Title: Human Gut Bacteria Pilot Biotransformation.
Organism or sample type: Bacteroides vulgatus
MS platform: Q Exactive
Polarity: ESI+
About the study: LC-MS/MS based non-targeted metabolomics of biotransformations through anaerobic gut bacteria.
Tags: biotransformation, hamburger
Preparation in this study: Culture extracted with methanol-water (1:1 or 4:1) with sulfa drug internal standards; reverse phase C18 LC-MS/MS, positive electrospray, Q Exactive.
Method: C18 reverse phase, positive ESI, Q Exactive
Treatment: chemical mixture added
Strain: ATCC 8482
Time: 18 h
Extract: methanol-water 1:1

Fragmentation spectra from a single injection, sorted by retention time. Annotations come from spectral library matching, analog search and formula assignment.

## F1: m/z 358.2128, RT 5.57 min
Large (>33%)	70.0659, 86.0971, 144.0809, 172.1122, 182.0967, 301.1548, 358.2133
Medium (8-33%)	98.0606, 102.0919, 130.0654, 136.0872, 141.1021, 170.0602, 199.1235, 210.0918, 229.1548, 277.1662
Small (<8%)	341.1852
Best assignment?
C20H28N3O3+; most likely C20H27N3O3 as [M+H]+. No structure assigned. (p = 0.98).
Annotated peaks: 70.0659 C4H8N+ | 86.0971 C5H12N+ | 98.0606 C5H8NO+ | 102.0919 C5H12NO+ | 130.0654 C9H8N+ | 136.0872 C7H10N3+ | 141.1021 C7H13N2O+ | 144.0809 C10H10N+ | 170.0602 C11H8NO+ (loss of C9H20N2O2) | 172.1122 C12H14N+ (loss of C8H14N2O3) | 182.0967 C13H12N+ (loss of C7H16N2O3) | 199.1235 C13H15N2+ (loss of C7H13NO3) | 210.0918 C14H12NO+ (loss of C6H16N2O2) | 229.1548 C11H21N2O3+ (loss of C9H7N) | 301.1548 C17H21N2O3+ (loss of C3H7N) | 358.2133 precursor

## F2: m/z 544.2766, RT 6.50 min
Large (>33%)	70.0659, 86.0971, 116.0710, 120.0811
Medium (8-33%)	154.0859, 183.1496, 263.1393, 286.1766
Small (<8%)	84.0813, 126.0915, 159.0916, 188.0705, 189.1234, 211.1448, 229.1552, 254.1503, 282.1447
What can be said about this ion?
Ion formula C27H38N5O7+; adduct and structure open. Class: Polypeptides. (p = 0.95).
Annotated peaks: 70.0659 C4H8N+ | 84.0813 C5H10N+ | 86.0971 C5H12N+ | 116.0710 C5H10NO2+ | 120.0811 C8H10N+ | 126.0915 C7H12NO+ | 154.0859 C8H12NO2+ | 159.0916 C10H11N2+ | 183.1496 C10H19N2O+ | 188.0705 C11H10NO2+ | 211.1448 C11H19N2O2+ | 229.1552 C11H21N2O3+ | 254.1503 C12H20N3O3+ | 263.1393 C14H19N2O3+ | 282.1447 C13H20N3O4+ | 286.1766 C13H24N3O4+

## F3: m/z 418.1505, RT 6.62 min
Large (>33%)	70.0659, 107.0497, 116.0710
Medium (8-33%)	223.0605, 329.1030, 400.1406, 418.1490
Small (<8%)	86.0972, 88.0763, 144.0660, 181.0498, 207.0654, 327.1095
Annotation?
Ion formula C21H24NO8+; adduct and structure open. (p = 0.93).
Annotated peaks: 70.0659 C4H8N+ | 86.0972 C5H12N+ | 88.0763 C4H10NO+ | 107.0497 C7H7O+ | 116.0710 C5H10NO2+ | 181.0498 C9H9O4+ | 223.0605 C11H11O5+ (loss of C10H13NO3) | 329.1030 C18H17O6+ (loss of C3H7NO2) | 400.1406 C21H22NO7+ (loss of H2O) | 418.1490 precursor

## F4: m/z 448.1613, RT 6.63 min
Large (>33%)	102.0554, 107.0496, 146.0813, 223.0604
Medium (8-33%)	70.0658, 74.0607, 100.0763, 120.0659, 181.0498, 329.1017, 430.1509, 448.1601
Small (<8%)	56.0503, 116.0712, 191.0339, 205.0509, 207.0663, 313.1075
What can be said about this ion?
Ion formula C22H26NO9+; adduct and structure open. (p = 0.99).
Annotated peaks: 56.0503 C3H6N+ | 70.0658 C4H8N+ | 74.0607 C3H8NO+ | 100.0763 C5H10NO+ | 102.0554 C4H8NO2+ | 107.0496 C7H7O+ | 120.0659 C4H10NO3+ | 146.0813 C6H12NO3+ | 181.0498 C9H9O4+ | 191.0339 C10H7O4+ | 207.0663 C11H11O4+ | 223.0604 C11H11O5+ | 329.1017 C18H17O6+ (loss of C4H9NO3) | 430.1509 C22H24NO8+ (loss of H2O) | 448.1601 precursor

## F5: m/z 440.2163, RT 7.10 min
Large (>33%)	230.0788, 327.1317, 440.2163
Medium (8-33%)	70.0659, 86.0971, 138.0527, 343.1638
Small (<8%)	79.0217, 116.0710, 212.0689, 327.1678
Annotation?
C22H31N3NaO5+; most likely C22H31N3O5 as [M+Na]+. No structure assigned. (p = 0.98).
Annotated peaks: 70.0659 C4H8N+ | 86.0971 C5H12N+ | 116.0710 C5H10NO2+ | 138.0527 C5H9NNaO2+ | 212.0689 C11H11NNaO2+ | 230.0788 C11H13NNaO3+ | 327.1317 C16H20N2NaO4+ (loss of C6H11NO) | 327.1678 C17H24N2NaO3+ (loss of C5H7NO2) | 343.1638 C17H24N2NaO4+ (loss of C5H7NO) | 440.2163 precursor

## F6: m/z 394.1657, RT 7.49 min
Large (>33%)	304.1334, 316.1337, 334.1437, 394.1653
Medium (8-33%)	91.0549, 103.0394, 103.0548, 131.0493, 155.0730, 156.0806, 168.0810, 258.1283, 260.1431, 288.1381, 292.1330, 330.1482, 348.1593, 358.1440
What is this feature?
Ion formula C23H24NO5+; adduct and structure open. (p = 0.98).
Annotated peaks: 91.0549 C7H7+ | 103.0394 C4H7O3+ | 103.0548 C8H7+ | 131.0493 C9H7O+ | 155.0730 C11H9N+• | 156.0806 C11H10N+ | 168.0810 C12H10N+ | 258.1283 C19H16N+ (loss of C4H8O5) | 260.1431 C19H18N+ (loss of C4H6O5) | 288.1381 C20H18NO+ (loss of C3H6O4) | 292.1330 C19H18NO2+ (loss of C4H6O3) | 304.1334 C20H18NO2+ (loss of C3H6O3) | 316.1337 C21H18NO2+ (loss of C2H6O3) | 334.1437 C21H20NO3+ (loss of C2H4O2) | 348.1593 C22H22NO3+ (loss of CH2O2) | 358.1440 C23H20NO3+ (loss of 2 H2O) | 394.1653 precursor

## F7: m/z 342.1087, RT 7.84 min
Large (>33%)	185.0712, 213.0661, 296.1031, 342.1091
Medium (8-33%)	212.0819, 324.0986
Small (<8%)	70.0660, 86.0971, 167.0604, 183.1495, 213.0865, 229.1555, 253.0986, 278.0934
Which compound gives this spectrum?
C17H16N3O5+; most likely C17H15N3O5 as [M+H]+. No structure assigned. Class: Carboxylic acids and derivatives. (p = 1.00).
Candidates for C17H15N3O5 [M+H]+, with the chance of each: O=C(O)CCC(NC(=O)c1nccc2c1[nH]c1ccccc12)C(=O)O (in silico) 0.14 | O=C(O)CCC(NC(=O)c1cc2c(cn1)[nH]c1ccccc12)C(=O)O (in silico) 0.09 | something else 0.77
Annotated peaks: 70.0660 C4H8N+ | 167.0604 C11H7N2+ (loss of C6H9NO5) | 185.0712 C11H9N2O+ (loss of C6H7NO4) | 212.0819 C12H10N3O+ (loss of C5H6O4) | 213.0661 C12H9N2O2+ (loss of C5H7NO3) | 253.0986 C15H13N2O2+ (loss of C2H3NO3) | 296.1031 C16H14N3O3+ (loss of CH2O2) | 324.0986 C17H14N3O4+ (loss of H2O) | 342.1091 precursor

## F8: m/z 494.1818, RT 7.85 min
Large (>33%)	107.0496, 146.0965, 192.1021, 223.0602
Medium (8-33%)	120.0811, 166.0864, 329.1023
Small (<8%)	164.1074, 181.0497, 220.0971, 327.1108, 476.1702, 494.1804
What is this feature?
Ion formula C27H28NO8+; adduct and structure open. Class: Carboxylic acids and derivatives. (p = 0.93).
Annotated peaks: 107.0496 C7H7O+ | 120.0811 C8H10N+ | 146.0965 C10H12N+ | 166.0864 C9H12NO2+ | 181.0497 C9H9O4+ | 192.1021 C11H14NO2+ | 223.0602 C11H11O5+ | 329.1023 C18H17O6+ (loss of C9H11NO2) | 476.1702 C27H26NO7+ (loss of H2O) | 494.1804 precursor

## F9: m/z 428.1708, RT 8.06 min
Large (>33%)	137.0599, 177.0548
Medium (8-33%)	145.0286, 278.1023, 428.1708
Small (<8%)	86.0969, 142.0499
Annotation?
Ion formula probably C23H26NO7+. (p = 0.83).
Annotated peaks: 137.0599 C8H9O2+ | 145.0286 C9H5O2+ | 177.0548 C10H9O3+ | 278.1023 C14H16NO5+ (loss of C9H10O2) | 428.1708 precursor

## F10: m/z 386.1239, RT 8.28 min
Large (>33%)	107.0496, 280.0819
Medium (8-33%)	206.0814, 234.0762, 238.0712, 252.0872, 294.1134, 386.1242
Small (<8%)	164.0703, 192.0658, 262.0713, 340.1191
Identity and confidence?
Best formula C20H19NO7 as [M+H]+; not identified further.
Annotated peaks: 107.0496 C7H7O+ | 164.0703 C9H10NO2+ | 192.0658 C10H10NO3+ (loss of C10H10O4) | 206.0814 C11H12NO3+ (loss of C9H8O4) | 234.0762 C12H12NO4+ (loss of C8H8O3) | 238.0712 C11H12NO5+ (loss of C9H8O2) | 252.0872 C12H14NO5+ (loss of C8H6O2) | 280.0819 C13H14NO6+ (loss of C7H6O) | 294.1134 C18H16NO3+ (loss of C2H4O4) | 340.1191 C19H18NO5+ (loss of CH2O2) | 386.1242 precursor

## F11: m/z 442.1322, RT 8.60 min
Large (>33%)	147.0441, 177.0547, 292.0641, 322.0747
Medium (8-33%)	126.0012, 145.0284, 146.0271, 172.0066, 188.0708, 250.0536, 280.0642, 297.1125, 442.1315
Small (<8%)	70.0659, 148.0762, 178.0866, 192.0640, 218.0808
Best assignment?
C23H24NO6S+; most likely C23H23NO6S as [M+H]+. No structure assigned. (p = 0.93).
Annotated peaks: 70.0659 C4H8N+ | 126.0012 C5H4NOS+ | 145.0284 C9H5O2+ | 146.0271 C5H8NO2S+ | 147.0441 C9H7O2+ | 148.0762 C9H10NO+ | 172.0066 C6H6NO3S+ | 177.0547 C10H9O3+ | 178.0866 C10H12NO2+ | 188.0708 C11H10NO2+ | 218.0808 C12H12NO3+ | 250.0536 C12H12NO3S+ (loss of C11H12O3) | 280.0642 C13H14NO4S+ (loss of C10H10O2) | 292.0641 C14H14NO4S+ (loss of C9H10O2) | 297.1125 C18H17O4+ (loss of C5H7NO2S) | 322.0747 C15H16NO5S+ (loss of C8H8O) | 442.1315 precursor

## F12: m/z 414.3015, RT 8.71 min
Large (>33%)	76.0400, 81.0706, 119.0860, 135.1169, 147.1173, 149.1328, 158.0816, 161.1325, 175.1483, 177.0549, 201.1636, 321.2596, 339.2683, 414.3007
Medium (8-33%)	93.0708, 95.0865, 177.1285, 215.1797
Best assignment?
Ion formula C26H40NO3+; adduct and structure open. Class: Steroids and steroid derivatives. Possibly formed in the source. (p = 1.00).
Annotated peaks: 76.0400 C2H6NO2+ | 81.0706 C6H9+ | 93.0708 C7H9+ | 95.0865 C7H11+ | 119.0860 C9H11+ | 135.1169 C10H15+ | 147.1173 C11H15+ | 149.1328 C11H17+ | 158.0816 C7H12NO3+ | 161.1325 C12H17+ | 175.1483 C13H19+ | 177.0549 C10H9O3+ | 177.1285 C12H17O+ | 201.1636 C15H21+ | 215.1797 C16H23+ (loss of C10H17NO3) | 339.2683 C24H35O+ (loss of C2H5NO2) | 414.3007 precursor

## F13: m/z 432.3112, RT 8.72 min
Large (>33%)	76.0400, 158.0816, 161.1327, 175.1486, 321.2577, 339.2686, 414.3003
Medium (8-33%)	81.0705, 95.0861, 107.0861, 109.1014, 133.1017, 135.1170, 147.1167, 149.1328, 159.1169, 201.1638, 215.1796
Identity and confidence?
Ion formula C26H42NO4+; adduct and structure open. Class: Steroids and steroid derivatives. Possibly formed in the source. (p = 1.00).
Annotated peaks: 76.0400 C2H6NO2+ | 81.0705 C6H9+ | 95.0861 C7H11+ | 107.0861 C8H11+ | 109.1014 C8H13+ | 133.1017 C10H13+ | 135.1170 C10H15+ | 147.1167 C11H15+ | 149.1328 C11H17+ | 158.0816 C7H12NO3+ | 159.1169 C12H15+ | 161.1327 C12H17+ | 175.1486 C13H19+ | 201.1638 C15H21+ | 215.1796 C16H23+ | 321.2577 C24H33+ (loss of C2H9NO4) | 339.2686 C24H35O+ (loss of C2H7NO3) | 414.3003 C26H40NO3+ (loss of H2O)

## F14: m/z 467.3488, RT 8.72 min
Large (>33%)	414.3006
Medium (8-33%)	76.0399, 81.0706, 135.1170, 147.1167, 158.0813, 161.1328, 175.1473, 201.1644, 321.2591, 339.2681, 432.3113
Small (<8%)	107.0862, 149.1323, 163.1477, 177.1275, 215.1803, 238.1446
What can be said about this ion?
Glycoursodeoxycholic acid, CC(CCC(=O)NCC(=O)O)C1CCC2C3C(O)CC4CC(O)CCC4(C)C3CCC12C or a close isomer (C26H43NO5, [M+NH4]+). Class: Steroids and steroid derivatives. (p = 0.91).
Candidates for C26H43NO5 [M+NH4]+, with the chance of each: Glycohyodeoxycholic acid, CC(CCC(=O)NCC(=O)O)C1CCC2C3CC(O)C4CC(O)CCC4(C)C3CCC12C 0.10 | Glycoursodeoxycholic acid, CC(CCC(=O)NCC(=O)O)C1CCC2C3C(O)CC4CC(O)CCC4(C)C3CCC12C 0.09 | glycodeoxycholic acid, CC(CCC(=O)NCC(=O)O)C1CCC2C3CCC4CC(O)CCC4(C)C3CC(O)C12C 0.07 | something else 0.74
Annotated peaks: 76.0399 C2H6NO2+ | 81.0706 C6H9+ | 107.0862 C8H11+ | 135.1170 C10H15+ | 147.1167 C11H15+ | 149.1323 C11H17+ | 158.0813 C7H12NO3+ | 161.1328 C12H17+ | 163.1477 C12H19+ | 177.1275 C12H17O+ | 201.1644 C15H21+ | 215.1803 C16H23+ | 238.1446 C13H20NO3+ | 321.2591 C24H33+ (loss of C2H14N2O5) | 339.2681 C24H35O+ (loss of C2H12N2O4) | 414.3006 C26H40NO3+ (loss of 2 H2O + NH3) | 432.3113 C26H42NO4+ (loss of H2O + NH3)

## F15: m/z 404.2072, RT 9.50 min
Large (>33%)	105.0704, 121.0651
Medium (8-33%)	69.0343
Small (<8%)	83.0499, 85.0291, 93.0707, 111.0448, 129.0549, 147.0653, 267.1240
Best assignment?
C22H30NO6+; most likely C22H26O6 as [M+NH4]+. No structure assigned. (p = 0.98).
Candidates for C22H26O6 [M+NH4]+, with the chance of each: Cc1ccc(C2OC3COC(c4ccc(C)cc4)OC3C(C(O)CO)O2)cc1 0.47 | Cc1ccc(C2OCC(C(O)C(O)C3COC(c4ccc(C)cc4)O3)O2)cc1 0.09 | Cc1ccccc1C1OC2COC(c3ccccc3C)OC2C(C(O)CO)O1 0.04 | Cc1ccc(C2OCC(C3OC(c4ccc(C)cc4)OC3C(O)CO)O2)cc1 0.03 | something else 0.37
Annotated peaks: 69.0343 C4H5O+ | 93.0707 C7H9+ | 105.0704 C8H9+ | 121.0651 C8H9O+ | 129.0549 C6H9O3+ | 147.0653 C6H11O4+

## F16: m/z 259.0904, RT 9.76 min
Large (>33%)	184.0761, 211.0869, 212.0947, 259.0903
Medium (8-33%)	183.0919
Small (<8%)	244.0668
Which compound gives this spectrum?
Best formula C14H14N2OS as [M+H]+; not identified further.
Annotated peaks: 183.0919 C12H11N2+ (loss of C2H4OS) | 184.0761 C12H10NO+ (loss of C2H5NS) | 211.0869 C13H11N2O+ (loss of CH4S) | 212.0947 C13H12N2O+• | 259.0903 precursor

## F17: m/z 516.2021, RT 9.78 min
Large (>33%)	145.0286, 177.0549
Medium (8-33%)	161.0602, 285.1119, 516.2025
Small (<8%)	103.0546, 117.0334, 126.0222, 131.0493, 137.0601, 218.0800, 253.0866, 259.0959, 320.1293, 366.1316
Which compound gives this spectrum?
Ion formula C30H30NO7+; adduct and structure open. (p = 0.93).
Annotated peaks: 103.0546 C8H7+ | 117.0334 C8H5O+ | 131.0493 C9H7O+ | 137.0601 C8H9O2+ | 145.0286 C9H5O2+ | 161.0602 C10H9O2+ | 177.0549 C10H9O3+ | 253.0866 C16H13O3+ | 285.1119 C17H17O4+ | 516.2025 precursor

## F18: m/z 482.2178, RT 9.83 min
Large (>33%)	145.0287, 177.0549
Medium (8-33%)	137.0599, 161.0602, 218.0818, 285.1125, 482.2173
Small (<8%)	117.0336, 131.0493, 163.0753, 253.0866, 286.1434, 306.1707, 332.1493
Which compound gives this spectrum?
Ion formula C27H32NO7+; adduct and structure open. (p = 0.98).
Annotated peaks: 131.0493 C9H7O+ | 137.0599 C8H9O2+ | 145.0287 C9H5O2+ | 161.0602 C10H9O2+ | 163.0753 C10H11O2+ | 177.0549 C10H9O3+ | 218.0818 C12H12NO3+ | 253.0866 C16H13O3+ | 285.1125 C17H17O4+ (loss of C10H15NO3) | 286.1434 C17H20NO3+ (loss of C10H12O4) | 306.1707 C17H24NO4+ (loss of C10H8O3) | 332.1493 C18H22NO5+ (loss of C9H10O2) | 482.2173 precursor

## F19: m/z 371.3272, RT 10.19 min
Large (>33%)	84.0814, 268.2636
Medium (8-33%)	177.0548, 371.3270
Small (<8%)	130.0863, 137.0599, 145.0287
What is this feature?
Ion formula probably C21H43N2O3+. (p = 0.90).
Annotated peaks: 84.0814 C5H10N+ | 137.0599 C8H9O2+ | 268.2636 C17H34NO+ (loss of C4H9NO2) | 371.3270 precursor

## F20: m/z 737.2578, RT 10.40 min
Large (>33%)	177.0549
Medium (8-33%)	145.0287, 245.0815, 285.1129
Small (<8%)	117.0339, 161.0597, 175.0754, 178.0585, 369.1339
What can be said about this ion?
Ion formula C42H41O12+; adduct and structure open. Class: Diarylheptanoids. (p = 0.96).
Candidates for C21H20O6 [2M+H]+, with the chance of each: curcumin, COc1cc(C=CC(=O)CC(=O)C=Cc2ccc(O)c(OC)c2)ccc1O 0.30 | something else 0.70
Annotated peaks: 145.0287 C9H5O2+ | 161.0597 C10H9O2+ | 175.0754 C11H11O2+ | 177.0549 C10H9O3+ | 245.0815 C14H13O4+ | 285.1129 C17H17O4+ | 369.1339 C21H21O6+

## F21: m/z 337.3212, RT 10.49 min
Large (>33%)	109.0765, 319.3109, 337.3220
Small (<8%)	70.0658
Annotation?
Ion formula C21H41N2O+; adduct and structure open. (p = 0.94).
Annotated peaks: 70.0658 C4H8N+ | 109.0765 C6H9N2+ | 319.3109 C21H39N2+ (loss of H2O) | 337.3220 precursor

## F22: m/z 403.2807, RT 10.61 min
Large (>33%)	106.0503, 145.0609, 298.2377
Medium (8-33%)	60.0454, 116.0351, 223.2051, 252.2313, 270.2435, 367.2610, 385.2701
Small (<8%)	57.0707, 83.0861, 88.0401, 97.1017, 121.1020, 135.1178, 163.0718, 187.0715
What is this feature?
C20H39N2O6+; most likely C20H38N2O6 as [M+H]+. No structure assigned. Class: Carboxylic acids and derivatives. (p = 1.00).
Candidates for C20H38N2O6 [M+H]+, with the chance of each: CC(C)CCCCCCCCCC(O)CC(=O)NCC(=O)NC(CO)C(=O)O (in silico) 0.12 | CCCCCCCCCCCCC(O)CC(=O)NCC(=O)NC(CO)C(=O)O (in silico) 0.06 | something else 0.82
Annotated peaks: 60.0454 C2H6NO+ | 88.0401 C3H6NO2+ | 97.1017 C7H13+ | 106.0503 C3H8NO3+ | 116.0351 C4H6NO3+ | 135.1178 C10H15+ | 145.0609 C5H9N2O3+ | 163.0718 C5H11N2O4+ | 270.2435 C16H32NO2+ (loss of C4H7NO4) | 298.2377 C17H32NO3+ (loss of C3H7NO3) | 367.2610 C20H35N2O4+ (loss of 2 H2O) | 385.2701 C20H37N2O5+ (loss of H2O)

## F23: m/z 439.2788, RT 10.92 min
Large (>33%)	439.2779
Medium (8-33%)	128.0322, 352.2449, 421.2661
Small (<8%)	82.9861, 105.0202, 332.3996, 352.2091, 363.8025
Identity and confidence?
C21H40N2NaO6+; most likely C21H40N2O6 as [M+Na]+. No structure assigned. Class: Carboxylic acids and derivatives. (p = 0.95).
Candidates for C21H40N2O6 [M+Na]+, with the chance of each: CCCCCCCCCCCCCC(O)CC(=O)NCC(=O)NC(CO)C(=O)O (in silico) 0.07 | CC(C)CCCCCCCCCCC(O)CC(=O)NCC(=O)NC(CO)C(=O)O (in silico) 0.05 | something else 0.88
Annotated peaks: 128.0322 C3H7NNaO3+ | 352.2091 C17H31NNaO5+ (loss of C4H9NO) | 439.2779 precursor

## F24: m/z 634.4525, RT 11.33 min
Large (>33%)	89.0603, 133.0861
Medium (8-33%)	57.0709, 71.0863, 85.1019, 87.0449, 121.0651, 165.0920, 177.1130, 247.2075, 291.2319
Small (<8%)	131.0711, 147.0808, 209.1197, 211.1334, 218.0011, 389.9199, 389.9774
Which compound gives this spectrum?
[M+NH4]+, C33H60O10, CCCCCCCCCc1ccc(OCCOCCOCCOCCOCCOCCOCCOCCOCCO)cc1, Nonoxynol-9 [level 2]. Compound class: Phenol ethers.
Annotated peaks: 57.0709 C4H9+ | 71.0863 C5H11+ | 85.1019 C6H13+ | 87.0449 C4H7O2+ | 89.0603 C4H9O2+ | 121.0651 C8H9O+ | 131.0711 C6H11O3+ | 133.0861 C6H13O3+ | 147.0808 C10H11O+ | 165.0920 C10H13O2+ | 177.1130 C8H17O4+ | 211.1334 C12H19O3+ | 291.2319 C19H31O2+

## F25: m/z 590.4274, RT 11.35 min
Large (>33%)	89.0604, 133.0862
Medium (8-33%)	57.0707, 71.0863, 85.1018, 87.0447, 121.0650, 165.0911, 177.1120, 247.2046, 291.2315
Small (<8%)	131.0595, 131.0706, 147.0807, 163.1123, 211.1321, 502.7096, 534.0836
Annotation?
C31H60NO9+; most likely C31H56O9 as [M+NH4]+. No structure assigned. Class: Phenol ethers. (p = 0.97).
Candidates for C31H56O9 [M+NH4]+, with the chance of each: CCCCCCCCCc1ccc(OCCOCCOCCOCCOCCOCCOCCOCCO)cc1 0.42 | CCCCCCC(C)(C)c1ccc(OCCOCCOCCOCCOCCOCCOCCOCCO)cc1 0.07 | CCC(C)CCC(CC)c1ccc(OCCOCCOCCOCCOCCOCCOCCOCCO)cc1 0.03 | something else 0.48
Annotated peaks: 57.0707 C4H9+ | 71.0863 C5H11+ | 85.1018 C6H13+ | 87.0447 C4H7O2+ | 121.0650 C8H9O+ | 131.0706 C6H11O3+ | 147.0807 C10H11O+ | 163.1123 C11H15O+ | 165.0911 C10H13O2+ | 291.2315 C19H31O2+

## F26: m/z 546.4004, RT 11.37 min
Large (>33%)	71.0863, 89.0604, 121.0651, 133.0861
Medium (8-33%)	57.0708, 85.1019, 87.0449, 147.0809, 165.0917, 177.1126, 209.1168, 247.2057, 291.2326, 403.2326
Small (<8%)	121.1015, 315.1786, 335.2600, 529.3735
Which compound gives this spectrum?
C29H56NO8+; most likely C29H52O8 as [M+NH4]+. No structure assigned. Class: Phenol ethers. (p = 0.98).
Candidates for C29H52O8 [M+NH4]+, with the chance of each: CCCCCCCCCc1ccc(OCCOCCOCCOCCOCCOCCOCCO)cc1 0.49 | CCCCCCC(C)(C)c1ccc(OCCOCCOCCOCCOCCOCCOCCO)cc1 0.06 | CCC(C)CCC(CC)c1ccc(OCCOCCOCCOCCOCCOCCOCCO)cc1 0.05 | CC(C)CCCCCCc1ccc(OCCOCCOCCOCCOCCOCCOCCO)cc1 0.03 | something else 0.37
Annotated peaks: 57.0708 C4H9+ | 71.0863 C5H11+ | 85.1019 C6H13+ | 87.0449 C4H7O2+ | 121.0651 C8H9O+ | 147.0809 C10H11O+ | 165.0917 C10H13O2+ | 209.1168 C12H17O3+ | 247.2057 C17H27O+ | 291.2326 C19H31O2+ | 403.2326 C20H35O8+ (loss of C9H21N) | 529.3735 C29H53O8+ (loss of NH3)

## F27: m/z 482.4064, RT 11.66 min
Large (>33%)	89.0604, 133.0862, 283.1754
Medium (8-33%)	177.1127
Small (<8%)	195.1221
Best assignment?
C25H56NO7+; most likely C25H52O7 as [M+NH4]+. No structure assigned. Class: Organooxygen compounds. (p = 0.93).
Candidates for C25H52O7 [M+NH4]+, with the chance of each: CCCCCCCCCCCCCOCCOCCOCCOCCOCCOCCO 0.28 | CCCCCCCCCCCC(C)OCCOCCOCCOCCOCCOCCO (in silico) 0.06 | something else 0.66
Annotated peaks: 283.1754 C12H27O7+ (loss of C13H29N)

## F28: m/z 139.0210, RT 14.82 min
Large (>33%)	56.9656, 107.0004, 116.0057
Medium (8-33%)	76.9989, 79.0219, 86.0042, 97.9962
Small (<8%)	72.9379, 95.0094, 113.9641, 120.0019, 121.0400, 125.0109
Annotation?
Unknown.

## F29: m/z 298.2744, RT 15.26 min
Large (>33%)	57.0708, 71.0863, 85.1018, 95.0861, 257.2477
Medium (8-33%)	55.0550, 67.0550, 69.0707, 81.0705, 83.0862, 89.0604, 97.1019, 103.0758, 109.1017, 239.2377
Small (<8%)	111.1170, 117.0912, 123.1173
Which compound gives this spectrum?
Ion formula C18H36NO2+; adduct and structure open. (p = 1.00).
Annotated peaks: 55.0550 C4H7+ | 57.0708 C4H9+ | 67.0550 C5H7+ | 69.0707 C5H9+ | 71.0863 C5H11+ | 81.0705 C6H9+ | 83.0862 C6H11+ | 85.1018 C6H13+ | 95.0861 C7H11+ | 97.1019 C7H13+ | 103.0758 C5H11O2+ (loss of C13H25N) | 109.1017 C8H13+ (loss of C10H23NO2) | 111.1170 C8H15+ (loss of C10H21NO2) | 117.0912 C6H13O2+ (loss of C12H23N) | 123.1173 C9H15+ (loss of C9H21NO2) | 239.2377 C16H31O+ (loss of C2H5NO) | 257.2477 C16H33O2+ (loss of C2H3N)

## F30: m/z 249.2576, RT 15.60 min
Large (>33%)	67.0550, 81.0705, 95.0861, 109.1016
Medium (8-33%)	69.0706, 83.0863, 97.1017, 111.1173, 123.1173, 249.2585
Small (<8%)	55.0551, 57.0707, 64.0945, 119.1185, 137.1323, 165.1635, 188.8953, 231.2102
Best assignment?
Ion formula C18H33+; adduct and structure open. (p = 1.00).
Annotated peaks: 55.0551 C4H7+ (loss of C14H26) | 57.0707 C4H9+ (loss of C14H24) | 67.0550 C5H7+ (loss of C13H26) | 69.0706 C5H9+ (loss of C13H24) | 81.0705 C6H9+ (loss of C12H24) | 83.0863 C6H11+ (loss of C12H22) | 95.0861 C7H11+ (loss of C11H22) | 97.1017 C7H13+ (loss of C11H20) | 109.1016 C8H13+ (loss of C10H20) | 111.1173 C8H15+ (loss of C10H18) | 123.1173 C9H15+ (loss of C9H18) | 137.1323 C10H17+ (loss of C8H16) | 249.2585 precursor
